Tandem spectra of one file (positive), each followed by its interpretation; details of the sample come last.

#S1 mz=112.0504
50-100%: 112.0509 [C4H6N3O+ (precursor)], 95.0243 [C4H3N2O+ loss of NH3] | 10-50%: 99.9484, 94.0400 [C4H4N3+ loss of H2O], 90.9481, 72.9370, 69.0446 [C3H5N2+ loss of HNCO] | 0-10%: 109.9436, 108.9582, 104.9496, 96.0280, 92.0511, 88.9893, 88.0063, 87.9945, 87.0071, 86.9915, 86.0900, 82.0135, 78.9969, 71.9299, 70.9790, 70.0641, 69.9828, 69.0085, 68.9819, 68.9650, 68.0139 [C3H2NO+ loss of CH4N2], 67.0318, 65.0398, 56.9636
Likely formula C4H5N3O ([M+H]+, ion C4H6N3O+). RT = 2.3 min.
Ranked candidates for C4H5N3O [M+H]+: Cytosine, N=c1ccnc(O)[nH]1: 0.34; none of these: 0.66

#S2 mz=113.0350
50-100%: 96.0081 [C4H2NO2+ loss of NH3], 70.0287 [C3H4NO+ loss of HNCO] | 10-50%: 113.0347 [C4H5N2O2+ (precursor)], 95.0241 [C4H3N2O+ loss of H2O] | 0-10%: 97.0113, 83.0857, 82.9807, 68.0132 [C3H2NO+ loss of CH3NO], 56.9646
Likely formula C4H4N2O2 ([M+H]+, ion C4H5N2O2+). Class: Diazines. RT = 2.6 min.
Ranked candidates for C4H4N2O2 [M+H]+: Uracil, O=c1cc[nH]c(=O)[nH]1: 0.39; none of these: 0.61

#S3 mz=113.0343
50-100%: 96.0080 [C4H2NO2+ loss of NH3], 70.0287 [C3H4NO+ loss of HNCO] | 10-50%: 113.0347 [C4H5N2O2+ (precursor)], 95.0241 [C4H3N2O+ loss of H2O] | 0-10%: 97.0114, 71.0322, 68.0130 [C3H2NO+ loss of CH3NO]
Likely formula C4H4N2O2 ([M+H]+, ion C4H5N2O2+). Class: Diazines. RT = 2.5 min.
Ranked candidates for C4H4N2O2 [M+H]+: Uracil, O=c1cc[nH]c(=O)[nH]1: 0.39; none of these: 0.61

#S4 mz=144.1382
50-100%: 83.0856 [C6H11+ loss of C2H7NO], 62.0599 [C2H8NO+ loss of C6H10] | 10-50%: 144.1396 [C8H18NO+ (precursor)], 122.0197, 118.0650, 113.0350, 104.0084, 91.0548, 84.0882, 62.9822, 60.9866 | 0-10%: 131.0745, 131.0018, 128.0500, 124.0161, 121.9662, 119.0695, 117.0570, 106.0050, 105.0439, 99.0032, 96.0077, 95.0253, 90.9897, 86.0603, 84.9595, 84.0813 [C5H10N+ loss of C3H8O], 84.0438, 80.9926, 78.9970, 70.0653, 70.0289, 63.0635, 62.9292, 56.9645, 55.0544 [C4H7+ loss of C4H11NO]
Likely formula C8H17NO ([M+H]+, ion C8H18NO+). RT = 2.7 min.
Ranked candidates for C8H17NO [M+H]+: 2-(cyclohexylamino)ethanol, OCCNC1CCCCC1: 0.13; none of these: 0.87

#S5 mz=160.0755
50-100%: 160.0760 [C10H10NO+ (precursor)], 132.0811 [C9H10N+ loss of CO], 130.0654 [C9H8N+ loss of CH2O] | 10-50%: 143.0731 [C10H9N+•], 117.0576 [C8H7N+•], 115.0544 [C9H7+ loss of CH3NO] | 0-10%: 142.0656 [C10H8N+ loss of H2O], 133.0844, 131.0718, 118.0649 [C8H8N+ loss of C2H2O], 116.0579, 105.0701, 93.0206, 84.0152
Composition C10H10NO+; not identified further. Class: Quinolines and derivatives. RT = 2.5 min

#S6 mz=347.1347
50-100%: 211.1194 [C9H15N4O2+] | 10-50%: 220.0612 [C11H10NO4+], 212.1222, 128.0819 [C5H10N3O+], 95.0605 [C5H7N2+] | 0-10%: 347.1358 [C16H19N4O5+ (precursor)], 137.0236 [C7H5O3+], 112.0870 [C5H10N3+], 110.0714
Likely formula C16H18N4O5 ([M+H]+, ion C16H19N4O5+). RT = 2.9 min.
Ranked candidates for C16H18N4O5 [M+H]+: CC1OC(c2cccc(O)c2O)=NC1C(=O)N(O)CCc1c[nH]cn1: 0.30; OPV, CC1ON(CCc2cnc[nH]2)C(=O)C1NC(=O)c1cccc(O)c1O: 0.23; none of these: 0.47

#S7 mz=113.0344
50-100%: 96.0082 [C4H2NO2+ loss of NH3], 70.0288 [C3H4NO+ loss of HNCO] | 10-50%: 113.0349 [C4H5N2O2+ (precursor)], 95.0241 [C4H3N2O+ loss of H2O] | 0-10%: 97.0115, 71.0321, 68.0131 [C3H2NO+ loss of CH3NO]
Composition C4H5N2O2+; not identified further. RT = 2.6 min

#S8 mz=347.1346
50-100%: 211.1195 [C9H15N4O2+] | 10-50%: 220.0609 [C11H10NO4+], 212.1220, 137.0235 [C7H5O3+], 128.0819 [C5H10N3O+], 95.0608 [C5H7N2+] | 0-10%: 347.1347 [C16H19N4O5+ (precursor)], 221.0656, 112.0869 [C5H10N3+]
Likely formula C16H18N4O5 ([M+H]+, ion C16H19N4O5+). RT = 2.8 min.
Ranked candidates for C16H18N4O5 [M+H]+: CC1OC(c2cccc(O)c2O)=NC1C(=O)N(O)CCc1c[nH]cn1: 0.30; OPV, CC1ON(CCc2cnc[nH]2)C(=O)C1NC(=O)c1cccc(O)c1O: 0.23; none of these: 0.47

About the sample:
Sample origin: Pseudomonas fluorescens
Instrument: maXis
Preparation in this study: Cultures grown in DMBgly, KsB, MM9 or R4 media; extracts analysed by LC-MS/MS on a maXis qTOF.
Medium: DMBgly
Strain: Pf0-1 LK194 Gac+
Dataset: Dataset Creation from GNPS Molcular Networking - Pseudomonas, streptomycetes, and Nocardia spp.
Keywords: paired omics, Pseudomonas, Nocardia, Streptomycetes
